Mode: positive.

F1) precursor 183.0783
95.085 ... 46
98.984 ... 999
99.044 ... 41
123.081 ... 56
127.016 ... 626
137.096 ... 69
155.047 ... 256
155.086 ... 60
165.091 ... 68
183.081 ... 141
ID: Triethyl phosphate, CCOP(=O)(OCC)OCC; C6H15O4P, [M+H]+. No standard was run. Class: Organic phosphoric acids and derivatives. tR 14.4 min.
Candidates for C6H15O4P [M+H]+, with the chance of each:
- Triethyl phosphate, CCOP(=O)(OCC)OCC, p=95%
- not listed, p=5%
Peak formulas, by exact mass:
- 98.984: H4O4P+ (C6H12 lost)
- 127.016: C2H8O4P+ (C4H8 lost)
- 155.047: C4H12O4P+ (C2H4 lost)

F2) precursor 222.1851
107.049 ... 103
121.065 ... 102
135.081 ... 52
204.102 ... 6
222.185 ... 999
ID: Composition C14H24NO+; not identified further. Class: Benzene and substituted derivatives. tR 12.8 min.
Peak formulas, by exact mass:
- 107.049: C7H7O+ (C7H17N lost)
- 121.065: C8H9O+ (C6H15N lost)
- 135.081: C9H11O+ (C5H13N lost)
- 222.185: precursor

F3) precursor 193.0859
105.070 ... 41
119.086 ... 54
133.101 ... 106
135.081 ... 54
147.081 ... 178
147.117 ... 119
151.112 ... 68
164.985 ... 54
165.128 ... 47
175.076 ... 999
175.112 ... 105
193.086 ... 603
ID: Composition C11H13O3+; not identified further. tR 13.9 min.
Peak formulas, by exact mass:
- 105.070: C8H9+ (C3H4O3 lost)
- 119.086: C9H11+ (C2H2O3 lost)
- 135.081: C9H11O+ (C2H2O2 lost)
- 147.081: C10H11O+ (CH2O2 lost)
- 175.076: C11H11O2+ (H2O lost)
- 193.086: precursor

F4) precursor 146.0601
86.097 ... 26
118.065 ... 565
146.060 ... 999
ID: Composition C9H8NO+; not identified further. tR 13.6 min.
Peak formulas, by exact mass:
- 118.065: C8H8N+ (CO lost)
- 146.060: precursor

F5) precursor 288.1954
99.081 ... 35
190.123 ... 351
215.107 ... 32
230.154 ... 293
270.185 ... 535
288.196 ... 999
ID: Composition C18H26NO2+; not identified further. tR 14.7 min.
Peak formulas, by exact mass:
- 99.081: C6H11O+ (C12H15NO lost)
- 190.123: C12H16NO+ (C6H10O lost)
- 215.107: C14H15O2+ (C4H11N lost)
- 230.154: C15H20NO+ (C3H6O lost)
- 270.185: C18H24NO+ (H2O lost)
- 288.196: precursor

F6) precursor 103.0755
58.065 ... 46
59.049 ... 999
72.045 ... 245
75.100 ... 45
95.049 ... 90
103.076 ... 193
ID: Composition C5H11O2+; not identified further. May be an in-source fragment. tR 11.9 min.
Peak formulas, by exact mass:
- 59.049: C3H7O+ (C2H4O lost)
- 103.076: precursor

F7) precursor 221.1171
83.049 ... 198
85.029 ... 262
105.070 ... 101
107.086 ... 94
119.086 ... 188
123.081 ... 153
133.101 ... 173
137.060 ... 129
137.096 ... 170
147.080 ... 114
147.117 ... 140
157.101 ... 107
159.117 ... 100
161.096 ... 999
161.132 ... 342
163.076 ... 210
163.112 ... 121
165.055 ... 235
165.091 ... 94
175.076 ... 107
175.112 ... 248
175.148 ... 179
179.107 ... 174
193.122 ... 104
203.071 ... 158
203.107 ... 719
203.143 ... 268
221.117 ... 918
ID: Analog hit: Eremofortin B | CC(C)=C1CC2(C)C(=CC1=O)C1OC1C(O)C2C | [M+H]+ | delta -28.0313 | -C2H4. Likely C13H16O3, observed as [M+H]+. The scaffold is a hypothesis. tR 14.5 min.
Peak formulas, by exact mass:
- 105.070: C8H9+ (C5H8O3 lost)
- 107.086: C8H11+ (C5H6O3 lost)
- 119.086: C9H11+ (C4H6O3 lost)
- 123.081: C8H11O+ (C5H6O2 lost)
- 133.101: C10H13+ (C3H4O3 lost)
- 137.060: C8H9O2+ (C5H8O lost)
- 137.096: C9H13O+ (C4H4O2 lost)
- 147.080: C10H11O+ (C3H6O2 lost)
- 147.117: C11H15+ (C2H2O3 lost)
- 157.101: C12H13+ (CH2O2 + H2O lost)
- 159.117: C12H15+ (CH2O3 lost)
- 161.096: C11H13O+ (C2H4O2 lost)
- 163.076: C10H11O2+ (C3H6O lost)
- 163.112: C11H15O+ (C2H2O2 lost)
- 165.055: C9H9O3+ (C4H8 lost)
- 175.112: C12H15O+ (CH2O2 lost)
- 179.107: C11H15O2+ (C2H2O lost)
- 193.122: C12H17O2+ (CO lost)
- 203.107: C13H15O2+ (H2O lost)
- 221.117: precursor

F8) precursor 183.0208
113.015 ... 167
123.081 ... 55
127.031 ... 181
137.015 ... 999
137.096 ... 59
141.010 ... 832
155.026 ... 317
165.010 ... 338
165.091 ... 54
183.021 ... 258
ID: Ion C9H8ClO2+, likely [M+H]+ of C9H7ClO2; structure open. tR 11.5 min.
Peak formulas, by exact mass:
- 113.015: C6H6Cl+ (C3H2O2 lost)
- 127.031: C7H8Cl+ (C2O2 lost)
- 137.015: C8H6Cl+ (CH2O2 lost)
- 141.010: C7H6ClO+ (C2H2O lost)
- 155.026: C8H8ClO+ (CO lost)
- 165.010: C9H6ClO+ (H2O lost)
- 183.021: precursor

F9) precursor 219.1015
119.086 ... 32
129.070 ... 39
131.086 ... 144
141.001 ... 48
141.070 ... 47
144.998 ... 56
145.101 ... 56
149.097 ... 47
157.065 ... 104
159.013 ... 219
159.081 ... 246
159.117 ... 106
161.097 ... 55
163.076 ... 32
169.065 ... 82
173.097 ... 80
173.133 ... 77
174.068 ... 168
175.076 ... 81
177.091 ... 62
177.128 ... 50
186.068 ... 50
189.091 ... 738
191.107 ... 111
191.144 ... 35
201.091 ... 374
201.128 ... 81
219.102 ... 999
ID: Composition C13H15O3+; not identified further. tR 13.1 min.
Peak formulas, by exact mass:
- 119.086: C9H11+ (C4H4O3 lost)
- 129.070: C10H9+ (C3H6O3 lost)
- 131.086: C10H11+ (C3H4O3 lost)
- 141.070: C11H9+ (C2H6O3 lost)
- 145.101: C11H13+ (C2H2O3 lost)
- 149.097: C10H13O+ (C3H2O2 lost)
- 157.065: C11H9O+ (C2H6O2 lost)
- 159.081: C11H11O+ (C2H4O2 lost)
- 161.097: C11H13O+ (C2H2O2 lost)
- 163.076: C10H11O2+ (C3H4O lost)
- 169.065: C12H9O+ (CH6O2 lost)
- 173.097: C12H13O+ (CH2O2 lost)
- 174.068: C11H10O2+•
- 175.076: C11H11O2+ (C2H4O lost)
- 177.091: C11H13O2+ (C2H2O lost)
- 189.091: C12H13O2+ (CH2O lost)
- 191.107: C12H15O2+ (CO lost)
- 201.091: C13H13O2+ (H2O lost)
- 219.102: precursor

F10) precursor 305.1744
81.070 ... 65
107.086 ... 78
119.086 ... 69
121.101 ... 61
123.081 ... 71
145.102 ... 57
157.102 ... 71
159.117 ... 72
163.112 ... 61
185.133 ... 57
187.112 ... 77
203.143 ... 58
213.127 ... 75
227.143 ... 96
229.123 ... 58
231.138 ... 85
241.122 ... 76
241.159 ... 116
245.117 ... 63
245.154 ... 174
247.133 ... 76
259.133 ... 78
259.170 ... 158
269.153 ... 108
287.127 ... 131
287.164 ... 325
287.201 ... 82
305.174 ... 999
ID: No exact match. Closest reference: parthenolide, C=C1C(=O)OC2C1CCC(C)=CCCC1(C)OC21 ([M+H]+ 249.1485), shifted by +56.0262 (+C3H4O). That gives C18H24O4 ([M+H]+). The scaffold is a hypothesis. tR 14.9 min.
Peak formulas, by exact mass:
- 81.070: C6H9+
- 107.086: C8H11+ (C10H14O4 lost)
- 119.086: C9H11+ (C9H14O4 lost)
- 121.101: C9H13+ (C9H12O4 lost)
- 123.081: C8H11O+ (C10H14O3 lost)
- 145.102: C11H13+ (C7H12O4 lost)
- 157.102: C12H13+ (C6H12O4 lost)
- 159.117: C12H15+ (C6H10O4 lost)
- 163.112: C11H15O+ (C7H10O3 lost)
- 185.133: C14H17+ (C4H8O4 lost)
- 187.112: C13H15O+ (C5H10O3 lost)
- 203.143: C14H19O+ (C4H6O3 lost)
- 213.127: C15H17O+ (C3H8O3 lost)
- 227.143: C16H19O+ (C2H6O3 lost)
- 229.123: C15H17O2+ (C3H8O2 lost)
- 231.138: C15H19O2+ (C3H6O2 lost)
- 241.159: C17H21O+ (CH2O2 + H2O lost)
- 245.117: C15H17O3+ (C3H8O lost)
- 245.154: C16H21O2+ (C2H4O2 lost)
- 247.133: C15H19O3+ (C3H6O lost)
- 259.133: C16H19O3+ (C2H6O lost)
- 259.170: C17H23O2+ (CH2O2 lost)
- 269.153: C18H21O2+ (2 H2O lost)
- 287.164: C18H23O3+ (H2O lost)
- 305.174: precursor

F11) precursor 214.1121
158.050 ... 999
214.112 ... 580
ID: Ion C8H16N5S+, likely [M+H]+ of C8H15N5S; structure open. Class: Triazines. tR 15.0 min.
Candidates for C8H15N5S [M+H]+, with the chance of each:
- CSc1nc(N)nc(NC(C)(C)C)n1, p=29%
- not listed, p=71%

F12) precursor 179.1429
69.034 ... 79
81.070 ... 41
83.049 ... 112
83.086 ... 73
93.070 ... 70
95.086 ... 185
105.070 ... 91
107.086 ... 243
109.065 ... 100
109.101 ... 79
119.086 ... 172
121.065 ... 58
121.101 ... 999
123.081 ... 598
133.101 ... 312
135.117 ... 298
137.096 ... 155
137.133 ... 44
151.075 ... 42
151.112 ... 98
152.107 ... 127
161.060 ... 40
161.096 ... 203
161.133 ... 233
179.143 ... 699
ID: Ion C12H19O+, likely [M+H]+ of C12H18O; structure open. tR 12.9 min.
Peak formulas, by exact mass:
- 69.034: C4H5O+ (C8H14 lost)
- 81.070: C6H9+ (C6H10O lost)
- 83.049: C5H7O+ (C7H12 lost)
- 83.086: C6H11+ (C6H8O lost)
- 93.070: C7H9+ (C5H10O lost)
- 95.086: C7H11+ (C5H8O lost)
- 105.070: C8H9+ (C4H10O lost)
- 107.086: C8H11+ (C4H8O lost)
- 109.065: C7H9O+ (C5H10 lost)
- 109.101: C8H13+ (C4H6O lost)
- 119.086: C9H11+ (C3H8O lost)
- 121.065: C8H9O+ (C4H10 lost)
- 121.101: C9H13+ (C3H6O lost)
- 123.081: C8H11O+ (C4H8 lost)
- 133.101: C10H13+ (C2H6O lost)
- 135.117: C10H15+ (C2H4O lost)
- 137.096: C9H13O+ (C3H6 lost)
- 137.133: C10H17+ (C2H2O lost)
- 151.112: C10H15O+ (C2H4 lost)
- 161.133: C12H17+ (H2O lost)
- 179.143: precursor

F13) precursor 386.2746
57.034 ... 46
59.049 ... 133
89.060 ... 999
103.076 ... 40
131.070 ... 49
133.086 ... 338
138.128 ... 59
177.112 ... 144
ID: Ion C17H40NO8+, likely [M+NH4]+ of C17H36O8; structure open. Class: Organooxygen compounds. tR 13.9 min.
Candidates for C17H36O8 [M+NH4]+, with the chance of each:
- CC(O)COC(C)COC(C)COCCOCCOCCOCCO (in silico), p=7%
- CC(CO)OCC(C)OCC(C)OCCOCCOCCOCCO (in silico), p=6%
- not listed, p=87%
Peak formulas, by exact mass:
- 57.034: C3H5O+
- 59.049: C3H7O+
- 89.060: C4H9O2+
- 103.076: C5H11O2+
- 131.070: C6H11O3+
- 133.086: C6H13O3+
- 177.112: C8H17O4+

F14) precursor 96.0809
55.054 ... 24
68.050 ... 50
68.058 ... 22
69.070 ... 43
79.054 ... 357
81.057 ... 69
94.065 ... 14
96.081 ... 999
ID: Composition C6H10N+; not identified further. tR 10.3 min.
Peak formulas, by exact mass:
- 55.054: C4H7+ (C2H3N lost)
- 68.050: C4H6N+ (C2H4 lost)
- 69.070: C5H9+ (HCN lost)
- 79.054: C6H7+ (NH3 lost)

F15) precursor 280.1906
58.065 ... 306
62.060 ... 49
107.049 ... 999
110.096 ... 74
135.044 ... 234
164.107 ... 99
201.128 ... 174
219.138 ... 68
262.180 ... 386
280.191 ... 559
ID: Composition C16H26NO3+; not identified further. tR 12.8 min.
Peak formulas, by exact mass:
- 58.065: C3H8N+
- 62.060: C2H8NO+
- 107.049: C7H7O+ (C9H19NO2 lost)
- 110.096: C7H12N+ (C9H14O3 lost)
- 135.044: C8H7O2+ (C8H19NO lost)
- 164.107: C10H14NO+ (C6H12O2 lost)
- 201.128: C14H17O+ (C2H9NO2 lost)
- 219.138: C14H19O2+ (C2H7NO lost)
- 262.180: C16H24NO2+ (H2O lost)
- 280.191: precursor

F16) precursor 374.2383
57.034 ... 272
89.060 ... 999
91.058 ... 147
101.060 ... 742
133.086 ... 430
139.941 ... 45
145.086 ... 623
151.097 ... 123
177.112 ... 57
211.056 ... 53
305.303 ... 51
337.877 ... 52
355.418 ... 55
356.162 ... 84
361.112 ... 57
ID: Ion C15H36NO9+, likely [M+NH4]+ of C15H32O9; structure open. Class: Glycerolipids. tR 10.7 min.
Candidates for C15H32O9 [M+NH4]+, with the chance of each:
- 1,3-bis[2-[2-(2-hydroxyethoxy)ethoxy]ethoxy]propan-2-ol, OCCOCCOCCOCC(O)COCCOCCOCCO, p=32%
- OCCOCCOCC(COCCOCCO)OCCOCCO, p=7%
- OCCOCCOCCOCCOCCOCCOCC(O)CO, p=4%
- not listed, p=57%
Peak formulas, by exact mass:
- 57.034: C3H5O+
- 89.060: C4H9O2+
- 101.060: C5H9O2+
- 133.086: C6H13O3+
- 145.086: C7H13O3+
- 151.097: C6H15O4+
- 177.112: C8H17O4+ (C7H19NO5 lost)

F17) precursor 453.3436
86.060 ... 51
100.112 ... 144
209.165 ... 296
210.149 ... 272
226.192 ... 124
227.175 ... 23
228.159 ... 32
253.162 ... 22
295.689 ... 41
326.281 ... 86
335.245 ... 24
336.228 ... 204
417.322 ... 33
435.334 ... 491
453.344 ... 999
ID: Composition C24H45N4O4+; not identified further. Class: Lactams. tR 13.5 min.
Peak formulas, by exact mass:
- 86.060: C4H8NO+
- 100.112: C6H14N+
- 209.165: C12H21N2O+
- 210.149: C12H20NO2+
- 226.192: C12H24N3O+
- 227.175: C12H23N2O2+
- 228.159: C12H22NO3+
- 326.281: C18H36N3O2+ (C6H9NO2 lost)
- 335.245: C18H31N4O2+ (C6H14O2 lost)
- 336.228: C18H30N3O3+ (C6H15NO lost)
- 417.322: C24H41N4O2+ (2 H2O lost)
- 435.334: C24H43N4O3+ (H2O lost)
- 453.344: precursor

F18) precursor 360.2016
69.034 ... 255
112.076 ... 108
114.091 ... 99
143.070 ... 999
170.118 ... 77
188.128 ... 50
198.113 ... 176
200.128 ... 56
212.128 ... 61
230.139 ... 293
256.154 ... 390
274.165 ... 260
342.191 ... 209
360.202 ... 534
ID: Ion C17H30NO7+, likely [M+H]+ of C17H29NO7; structure open. tR 12.2 min.
Candidates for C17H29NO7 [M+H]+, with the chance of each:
- C=C(C)C(=O)OCC(O)CN(CC(C)O)CC(O)COC(=O)C(=C)C (in silico), p=14%
- not listed, p=86%
Peak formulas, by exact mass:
- 69.034: C4H5O+
- 112.076: C6H10NO+
- 114.091: C6H12NO+
- 143.070: C7H11O3+
- 170.118: C9H16NO2+ (C8H14O5 lost)
- 188.128: C9H18NO3+ (C8H12O4 lost)
- 198.113: C10H16NO3+ (C7H14O4 lost)
- 200.128: C10H18NO3+ (C7H12O4 lost)
- 212.128: C11H18NO3+ (C6H12O4 lost)
- 230.139: C11H20NO4+ (C6H10O3 lost)
- 256.154: C13H22NO4+ (C4H8O3 lost)
- 274.165: C13H24NO5+ (C4H6O2 lost)
- 342.191: C17H28NO6+ (H2O lost)
- 360.202: precursor

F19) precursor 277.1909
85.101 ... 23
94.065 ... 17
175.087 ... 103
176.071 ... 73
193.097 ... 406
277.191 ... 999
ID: Ion C16H25N2O2+, likely [M+H]+ of C16H24N2O2; structure open. tR 13.3 min.
Peak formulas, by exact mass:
- 85.101: C6H13+ (C10H12N2O2 lost)
- 94.065: C6H8N+ (C10H17NO2 lost)
- 175.087: C10H11N2O+ (C6H14O lost)
- 176.071: C10H10NO2+ (C6H15N lost)
- 193.097: C10H13N2O2+ (C6H12 lost)
- 277.191: precursor

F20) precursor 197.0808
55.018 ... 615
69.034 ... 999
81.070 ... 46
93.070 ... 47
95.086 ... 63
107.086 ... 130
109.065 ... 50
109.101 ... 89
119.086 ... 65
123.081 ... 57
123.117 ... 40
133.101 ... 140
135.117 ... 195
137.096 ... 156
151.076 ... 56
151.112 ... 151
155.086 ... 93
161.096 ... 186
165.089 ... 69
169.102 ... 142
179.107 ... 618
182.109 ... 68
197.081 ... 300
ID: Composition C10H13O4+; not identified further. tR 14.3 min.
Candidates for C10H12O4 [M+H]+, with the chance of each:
- Cantharidin, CC12C(=O)OC(=O)C1(C)C1CCC2O1, p=23%
- 2-[(E)-but-2-enoyl]oxyethenyl (E)-but-2-enoate, CC=CC(=O)OC=COC(=O)C=CC, p=5%
- not listed, p=72%
Peak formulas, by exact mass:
- 55.018: C3H3O+ (C7H10O3 lost)
- 69.034: C4H5O+ (C6H8O3 lost)
- 81.070: C6H9+ (C4H4O4 lost)
- 93.070: C7H9+ (C3H4O4 lost)
- 95.086: C7H11+ (C3H2O4 lost)
- 107.086: C8H11+ (C2H2O4 lost)
- 109.065: C7H9O+ (C3H4O3 lost)
- 109.101: C8H13+ (C2O4 lost)
- 119.086: C9H11+ (CH2O4 lost)
- 123.081: C8H11O+ (C2H2O3 lost)
- 151.076: C9H11O2+ (CH2O2 lost)
- 197.081: precursor

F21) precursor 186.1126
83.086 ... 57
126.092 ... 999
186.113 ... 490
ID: Composition C9H16NO3+; not identified further. tR 13.2 min.
Peak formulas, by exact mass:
- 83.086: C6H11+ (C3H5NO3 lost)
- 126.092: C7H12NO+ (C2H4O2 lost)
- 186.113: precursor

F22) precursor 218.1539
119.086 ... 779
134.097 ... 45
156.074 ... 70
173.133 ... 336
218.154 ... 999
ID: Composition C14H20NO+; not identified further. Class: Benzene and substituted derivatives. tR 14.0 min.
Peak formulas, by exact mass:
- 119.086: C9H11+ (C5H9NO lost)
- 134.097: C9H12N+ (C5H8O lost)
- 173.133: C13H17+ (CH3NO lost)
- 218.154: precursor

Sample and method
Instrument: Q Exactive HF
Preparation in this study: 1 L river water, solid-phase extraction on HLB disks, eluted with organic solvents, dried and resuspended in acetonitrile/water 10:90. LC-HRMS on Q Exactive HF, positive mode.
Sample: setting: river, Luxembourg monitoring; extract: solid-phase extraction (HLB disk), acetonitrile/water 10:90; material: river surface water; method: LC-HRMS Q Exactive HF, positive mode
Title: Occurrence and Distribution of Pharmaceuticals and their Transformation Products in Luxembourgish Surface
